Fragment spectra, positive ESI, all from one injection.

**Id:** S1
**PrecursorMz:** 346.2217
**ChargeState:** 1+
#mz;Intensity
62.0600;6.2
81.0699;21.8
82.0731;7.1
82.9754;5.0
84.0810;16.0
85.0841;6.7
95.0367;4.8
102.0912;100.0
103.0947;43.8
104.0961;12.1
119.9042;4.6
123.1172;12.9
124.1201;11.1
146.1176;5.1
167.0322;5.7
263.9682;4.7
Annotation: Likely formula C17H31NO6 ([M+H]+, ion C17H32NO6+). Retention time: 1.6 min. Collision energy 50.
Peaks:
  62.0600 C2H8NO+
  81.0699 C6H9+
  84.0810 C5H10N+
  102.0912 C5H12NO+
  123.1172 C9H15+
  146.1176 C7H16NO2+
Structure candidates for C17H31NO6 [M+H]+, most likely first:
  CC1(C)CC(OC(=O)CCC(=O)OCCO)CC(C)(C)N1CCO (in silico) 0.16
  CC1(C)CC(OCCOC(=O)CCC(=O)O)CC(C)(C)N1CCO (in silico) 0.05
  not listed 0.79

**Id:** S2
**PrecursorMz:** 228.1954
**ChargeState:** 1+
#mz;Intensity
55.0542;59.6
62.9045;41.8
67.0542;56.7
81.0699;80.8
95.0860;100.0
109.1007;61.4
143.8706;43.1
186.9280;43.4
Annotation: Ion formula C13H26NO2+; adduct and structure open. Retention time: 1.6 min. Collision energy 50.
Peaks:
  55.0542 C4H7+
  67.0542 C5H7+
  81.0699 C6H9+
  95.0860 C7H11+
  109.1007 C8H13+

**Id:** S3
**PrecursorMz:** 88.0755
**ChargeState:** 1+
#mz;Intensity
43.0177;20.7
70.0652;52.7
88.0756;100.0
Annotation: Ion formula C4H10NO+; adduct and structure open. Possibly formed in the source. Retention time: 1.6 min. Collision energy 50.
Peaks:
  43.0177 C2H3O+ loss of C2H7N
  70.0652 C4H8N+ loss of H2O
  88.0756 C4H10NO+ (precursor)

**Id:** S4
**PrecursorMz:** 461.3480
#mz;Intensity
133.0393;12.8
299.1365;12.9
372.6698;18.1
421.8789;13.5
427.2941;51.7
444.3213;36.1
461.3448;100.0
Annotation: No confident match or formula. Retention time: 1.6 min. Collision energy 50.

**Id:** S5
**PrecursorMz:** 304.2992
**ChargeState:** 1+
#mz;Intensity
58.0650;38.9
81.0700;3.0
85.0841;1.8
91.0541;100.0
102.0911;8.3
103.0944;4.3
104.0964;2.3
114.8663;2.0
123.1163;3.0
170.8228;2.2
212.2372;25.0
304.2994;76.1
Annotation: Ion formula C21H38N+; adduct and structure open. Likely class: Benzene and substituted derivatives. Retention time: 1.6 min. Collision energy 50.
Peaks:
  58.0650 C3H8N+
  91.0541 C7H7+
  212.2372 C14H30N+ loss of C7H8
  304.2994 C21H38N+ (precursor)

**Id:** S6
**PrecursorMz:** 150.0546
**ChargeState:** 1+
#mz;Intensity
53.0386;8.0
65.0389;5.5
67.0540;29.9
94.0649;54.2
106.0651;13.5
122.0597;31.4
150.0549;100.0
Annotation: Ion formula C8H8NO2+; adduct and structure open. Likely class: Pyridines and derivatives. Retention time: 1.6 min. Collision energy 50.
Peaks:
  53.0386 C4H5+ loss of C4H3NO2
  65.0389 C5H5+ loss of C3H3NO2
  67.0540 C5H7+ loss of C3HNO2
  94.0649 C6H8N+ loss of C2O2
  106.0651 C7H8N+ loss of CO2
  122.0597 C7H8NO+ loss of CO
  150.0549 C8H8NO2+ (precursor)

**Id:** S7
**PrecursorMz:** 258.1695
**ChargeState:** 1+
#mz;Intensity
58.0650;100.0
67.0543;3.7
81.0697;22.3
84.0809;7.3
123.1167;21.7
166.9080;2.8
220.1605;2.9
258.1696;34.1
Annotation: Ion formula C13H24NO4+; adduct and structure open. Retention time: 1.7 min. Collision energy 50.
Peaks:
  58.0650 C3H8N+
  81.0697 C6H9+
  84.0809 C5H10N+
  123.1167 C9H15+
  258.1696 C13H24NO4+ (precursor)

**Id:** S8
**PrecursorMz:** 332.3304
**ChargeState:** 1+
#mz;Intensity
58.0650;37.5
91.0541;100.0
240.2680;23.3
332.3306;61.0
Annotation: Benzyl-dimethyl-tetradecylammonium, CCCCCCCCCCCCCC[N+](C)(C)Cc1ccccc1 or a close isomer (C23H42N, [M]+). Likely class: Benzene and substituted derivatives. Retention time: 1.7 min. Collision energy 50.
Peaks:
  58.0650 C3H8N+
  91.0541 C7H7+
  240.2680 C16H34N+ loss of C7H8
  332.3306 C23H42N+ (precursor)
Structure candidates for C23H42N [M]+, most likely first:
  Benzyl-dimethyl-tetradecylammonium, CCCCCCCCCCCCCC[N+](C)(C)Cc1ccccc1 0.97
  not listed 0.03

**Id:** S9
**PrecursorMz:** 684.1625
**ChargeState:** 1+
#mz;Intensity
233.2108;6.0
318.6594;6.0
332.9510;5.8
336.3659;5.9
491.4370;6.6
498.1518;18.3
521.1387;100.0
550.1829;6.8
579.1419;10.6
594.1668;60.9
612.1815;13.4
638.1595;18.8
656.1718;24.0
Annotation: No annotation. Retention time: 1.7 min. Collision energy 50.

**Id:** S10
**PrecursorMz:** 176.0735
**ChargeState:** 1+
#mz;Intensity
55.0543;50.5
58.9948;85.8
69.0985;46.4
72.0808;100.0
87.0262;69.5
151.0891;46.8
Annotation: Likely formula C7H13NO2S ([M+H]+, ion C7H14NO2S+). Likely class: Carboxylic acids and derivatives. Retention time: 1.7 min. Collision energy 50.
Peaks:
  55.0543 C4H7+
  58.9948 C2H3S+
  72.0808 C4H10N+
  87.0262 C4H7S+ loss of C3H7NO2
Structure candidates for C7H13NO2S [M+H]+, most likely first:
  2-propyl-1,3-thiazolidine-4-carboxylic acid, CCCC1NC(C(=O)O)CS1 0.14
  2-propan-2-yl-1,3-thiazolidine-4-carboxylic acid, CC(C)C1NC(C(=O)O)CS1 0.08
  not listed 0.78

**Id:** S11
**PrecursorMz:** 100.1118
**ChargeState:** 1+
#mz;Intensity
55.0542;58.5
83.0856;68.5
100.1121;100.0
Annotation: Ion formula C6H14N+; adduct and structure open. Retention time: 1.7 min. Collision energy 50.
Peaks:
  55.0542 C4H7+ loss of C2H7N
  83.0856 C6H11+ loss of NH3
  100.1121 C6H14N+ (precursor)

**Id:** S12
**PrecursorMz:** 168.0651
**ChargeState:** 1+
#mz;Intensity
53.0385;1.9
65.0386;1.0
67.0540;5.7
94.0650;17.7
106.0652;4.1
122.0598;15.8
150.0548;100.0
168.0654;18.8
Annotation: Likely formula C8H9NO3 ([M+H]+, ion C8H10NO3+). Likely class: Pyridines and derivatives. Retention time: 1.7 min. Collision energy 50.
Peaks:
  67.0540 C5H7+
  94.0650 C6H8N+ loss of C2H2O3
  106.0652 C7H8N+ loss of CH2O3
  122.0598 C7H8NO+ loss of CH2O2
  150.0548 C8H8NO2+ loss of H2O
  168.0654 C8H10NO3+ (precursor)
Structure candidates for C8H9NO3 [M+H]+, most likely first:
  Pyridoxal, Cc1ncc(CO)c(C=O)c1O 0.15
  not listed 0.85

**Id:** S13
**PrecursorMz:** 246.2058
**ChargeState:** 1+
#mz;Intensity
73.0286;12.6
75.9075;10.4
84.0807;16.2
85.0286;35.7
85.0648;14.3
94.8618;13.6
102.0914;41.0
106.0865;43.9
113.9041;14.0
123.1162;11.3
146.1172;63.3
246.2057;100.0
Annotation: Ion formula C13H28NO3+; adduct and structure open. Retention time: 1.7 min. Collision energy 50.
Peaks:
  73.0286 C3H5O2+
  84.0807 C5H10N+
  85.0286 C4H5O2+
  85.0648 C5H9O+
  102.0914 C5H12NO+
  106.0865 C4H12NO2+
  123.1162 C9H15+
  146.1172 C7H16NO2+
  246.2057 C13H28NO3+ (precursor)
Structure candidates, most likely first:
  CC1(C)CC(O)CC(C)(C)N1CCOCCO as [M+H]+ (in silico) 0.13
  CC1(C)CC(O)CC(C)(C)[N+]1(CCO)CCO as [M]+ 0.04
  CC1(C)CC(OCCO)CC(C)(C)N1CCO as [M+H]+ 0.03
  not listed 0.80

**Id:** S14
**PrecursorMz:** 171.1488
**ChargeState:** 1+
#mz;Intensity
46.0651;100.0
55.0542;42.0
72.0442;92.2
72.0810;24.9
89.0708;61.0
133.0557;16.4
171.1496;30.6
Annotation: [M+H]+ of C9H18N2O: 3-Cyclohexyl-1,1-dimethylurea, CN(C)C(=O)NC1CCCCC1. Retention time: 1.7 min. Collision energy 50.
Peaks:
  46.0651 C2H8N+
  55.0542 C4H7+
  72.0442 C3H6NO+ loss of C6H13N
  72.0810 C4H10N+ loss of C5H9NO
  89.0708 C3H9N2O+ loss of C6H10
  171.1496 C9H19N2O+ (precursor)
Structure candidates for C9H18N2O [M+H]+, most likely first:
  3-Cyclohexyl-1,1-dimethylurea, CN(C)C(=O)NC1CCCCC1 0.91
  not listed 0.09

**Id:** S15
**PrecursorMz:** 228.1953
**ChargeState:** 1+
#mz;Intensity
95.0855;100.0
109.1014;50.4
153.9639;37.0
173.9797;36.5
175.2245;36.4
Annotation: Ion formula C13H26NO2+; adduct and structure open. Retention time: 1.7 min. Collision energy 50.
Peaks:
  95.0855 C7H11+
  109.1014 C8H13+

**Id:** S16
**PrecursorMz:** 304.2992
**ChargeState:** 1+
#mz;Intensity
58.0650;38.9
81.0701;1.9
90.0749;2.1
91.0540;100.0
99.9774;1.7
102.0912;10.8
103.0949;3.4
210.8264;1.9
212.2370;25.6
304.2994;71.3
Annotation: Ion formula C21H38N+; adduct and structure open. Likely class: Benzene and substituted derivatives. Retention time: 1.7 min. Collision energy 50.
Peaks:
  58.0650 C3H8N+
  91.0540 C7H7+
  212.2370 C14H30N+ loss of C7H8
  304.2994 C21H38N+ (precursor)

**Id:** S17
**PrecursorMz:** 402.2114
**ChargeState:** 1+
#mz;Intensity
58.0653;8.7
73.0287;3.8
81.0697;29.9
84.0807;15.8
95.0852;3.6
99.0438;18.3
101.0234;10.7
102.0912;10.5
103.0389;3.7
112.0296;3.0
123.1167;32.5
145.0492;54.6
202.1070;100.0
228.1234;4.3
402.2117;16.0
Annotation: Ion formula C19H32NO8+; adduct and structure open. Likely class: Carboxylic acids and derivatives. Retention time: 1.7 min. Collision energy 50.
Peaks:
  58.0653 C3H8N+
  81.0697 C6H9+
  84.0807 C5H10N+
  99.0438 C5H7O2+
  101.0234 C4H5O3+
  102.0912 C5H12NO+
  123.1167 C9H15+
  145.0492 C6H9O4+
  202.1070 C9H16NO4+
  228.1234 C11H18NO4+
  402.2117 C19H32NO8+ (precursor)

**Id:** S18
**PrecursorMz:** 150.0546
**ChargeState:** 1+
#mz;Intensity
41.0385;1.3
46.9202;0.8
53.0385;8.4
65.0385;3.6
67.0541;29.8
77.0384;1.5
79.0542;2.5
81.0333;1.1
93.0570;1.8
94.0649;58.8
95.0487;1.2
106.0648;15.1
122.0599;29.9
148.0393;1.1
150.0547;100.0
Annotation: Ion formula C8H8NO2+; adduct and structure open. Likely class: Pyridines and derivatives. Retention time: 1.7 min. Collision energy 50.
Peaks:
  53.0385 C4H5+ loss of C4H3NO2
  65.0385 C5H5+ loss of C3H3NO2
  67.0541 C5H7+ loss of C3HNO2
  79.0542 C6H7+ loss of C2HNO2
  94.0649 C6H8N+ loss of C2O2
  106.0648 C7H8N+ loss of CO2
  122.0599 C7H8NO+ loss of CO
  150.0547 C8H8NO2+ (precursor)

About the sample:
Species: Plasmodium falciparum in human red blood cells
Mass spectrometer: Thermo Orbitrap Exploris 240
Treatment: vehicle (DMSO)
Health: infected
Material: red blood cells
Strain: PfD7-GFP
Time: 8 h
Sample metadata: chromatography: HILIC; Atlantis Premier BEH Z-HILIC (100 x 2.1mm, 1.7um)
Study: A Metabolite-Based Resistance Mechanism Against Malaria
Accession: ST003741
